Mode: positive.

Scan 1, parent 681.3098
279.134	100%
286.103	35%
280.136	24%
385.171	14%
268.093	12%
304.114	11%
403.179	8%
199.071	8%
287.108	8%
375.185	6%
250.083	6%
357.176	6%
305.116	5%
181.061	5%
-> Likely formula C30H44N6O12 ([M+H]+, ion C30H45N6O12+). RT 166 s.
Chance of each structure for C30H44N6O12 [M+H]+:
- CC(C)C(NC(=O)C(CO)NC(=O)C(CO)NC(=O)C(N)CCC(=O)O)C(=O)N1CCCC1C(=O)NC(Cc1ccc(O)cc1)C(=O)O (in silico) (0.17)
- other (0.83)
Peaks:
- 403.179 = C15H31O12+
- 385.171 = C16H25N4O7+
- 375.185 = C14H31O11+
- 304.114 = C11H18N3O7+
- 286.103 = C11H16N3O6+
- 268.093 = C11H14N3O5+
- 181.061 = C8H9N2O3+

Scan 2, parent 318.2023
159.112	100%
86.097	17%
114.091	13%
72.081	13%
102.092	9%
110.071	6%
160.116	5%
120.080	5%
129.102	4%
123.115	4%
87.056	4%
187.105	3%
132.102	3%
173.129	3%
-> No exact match. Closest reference: ValylIsoleucine, CCC(C)C(NC(=O)C(N)C(C)C)C(=O)O ([M+H]+ 231.1703), shifted by +87.0320 (+C3H5NO2). 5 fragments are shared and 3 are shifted. That gives C14H27N3O5 ([M+H]+). The formula is firmer than the structure. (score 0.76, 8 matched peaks). RT 147 s.
Peaks:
- 173.129 = C8H17N2O2+ loss of C6H11NO3
- 159.112 = C7H15N2O2+ loss of C7H13NO3
- 132.102 = C6H14NO2+ loss of C8H14N2O3
- 129.102 = C6H13N2O+ loss of C8H15NO4
- 86.097 = C5H12N+
- 72.081 = C4H10N+

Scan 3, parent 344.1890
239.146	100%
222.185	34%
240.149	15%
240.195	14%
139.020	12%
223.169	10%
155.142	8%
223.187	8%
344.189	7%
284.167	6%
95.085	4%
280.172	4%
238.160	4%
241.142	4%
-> Best ion formula, uncertain: C17H30NO4S+. RT 304 s.
Peaks:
- 344.189 = C17H30NO4S+ (precursor)
- 284.167 = C15H26NO2S+ loss of C2H4O2
- 280.172 = C16H26NOS+ loss of CH2O2 + H2O
- 240.195 = C14H26NO2+ loss of C3H4O2S
- 239.146 = C14H23OS+ loss of C3H7NO3
- 223.169 = C14H23O2+ loss of C3H7NO2S
- 222.185 = C14H24NO+ loss of C3H6O3S
- 155.142 = C10H19O+ loss of C7H11NO3S
- 139.020 = C7H7OS+
- 95.085 = C7H11+

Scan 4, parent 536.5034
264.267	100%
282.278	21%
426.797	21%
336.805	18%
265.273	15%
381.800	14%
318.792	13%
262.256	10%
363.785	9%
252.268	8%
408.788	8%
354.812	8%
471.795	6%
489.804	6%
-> Lipid: Cer 18:1;O2/16:1 (C34H65NO3, [M+H]+). RT 622 s.
Peaks:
- 282.278 = C18H36NO+
- 252.268 = C17H34N+

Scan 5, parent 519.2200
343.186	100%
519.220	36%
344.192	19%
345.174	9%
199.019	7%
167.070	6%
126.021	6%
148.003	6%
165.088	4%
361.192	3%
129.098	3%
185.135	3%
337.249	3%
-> Likely formula C25H36O10 ([M+Na]+, ion C25H36NaO10+). RT 282 s.
Peaks:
- 519.220 = C25H36NaO10+ (precursor)
- 345.174 = C13H29O10+ loss of C12H7Na
- 343.186 = C19H28NaO4+ loss of C6H8O6
- 167.070 = C9H11O3+

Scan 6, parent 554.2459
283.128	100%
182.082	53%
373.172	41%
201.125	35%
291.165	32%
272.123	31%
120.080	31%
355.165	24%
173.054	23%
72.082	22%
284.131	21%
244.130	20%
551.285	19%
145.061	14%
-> Likely formula C24H35N5O10 ([M+H]+, ion C24H36N5O10+). RT 133 s.
Peaks:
- 355.165 = C20H23N2O4+ loss of C4H13N3O6
- 291.165 = C11H23N4O5+
- 283.128 = C13H19N2O5+
- 272.123 = C11H18N3O5+
- 201.125 = C12H15N3+•
- 182.082 = C9H12NO3+
- 173.054 = C6H9N2O4+
- 145.061 = C5H9N2O3+

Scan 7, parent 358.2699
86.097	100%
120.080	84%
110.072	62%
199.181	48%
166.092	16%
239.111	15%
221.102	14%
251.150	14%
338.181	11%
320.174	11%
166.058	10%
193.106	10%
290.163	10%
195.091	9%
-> Likely formula C18H35N3O4 ([M+H]+, ion C18H36N3O4+). RT 210 s.
Peaks:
- 199.181 = C11H23N2O+ loss of C7H13NO3
- 110.072 = C5H8N3+
- 86.097 = C5H12N+

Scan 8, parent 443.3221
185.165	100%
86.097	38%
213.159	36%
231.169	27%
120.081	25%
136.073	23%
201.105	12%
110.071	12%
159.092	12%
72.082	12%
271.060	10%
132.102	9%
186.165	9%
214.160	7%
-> Likely formula C22H42N4O5 ([M+H]+, ion C22H43N4O5+). RT 214 s.
Peaks:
- 231.169 = C11H23N2O3+
- 213.159 = C11H21N2O2+
- 185.165 = C10H21N2O+
- 159.092 = C10H11N2+
- 132.102 = C6H14NO2+
- 110.071 = C5H8N3+
- 86.097 = C5H12N+

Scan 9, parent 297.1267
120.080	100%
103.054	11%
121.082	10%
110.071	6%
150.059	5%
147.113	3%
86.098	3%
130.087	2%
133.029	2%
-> Level 2: H-Phe-Met-OH | C14H20N2O3S | [M+H]+ | CSCCC(NC(=O)C(N)Cc1ccccc1)C(=O)O. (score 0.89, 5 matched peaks). RT 151 s.
Peaks:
- 103.054 = C8H7+ loss of C6H14N2O3S

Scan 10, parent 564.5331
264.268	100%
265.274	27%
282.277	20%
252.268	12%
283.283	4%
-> Lipid: Cer 18:1;O2/18:1 (C36H69NO3, [M+H]+). RT 657 s.
Peaks:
- 264.268 = C18H34N+
- 252.268 = C17H34N+

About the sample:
Sample origin: Mus musculus
Instrument: impact
Method: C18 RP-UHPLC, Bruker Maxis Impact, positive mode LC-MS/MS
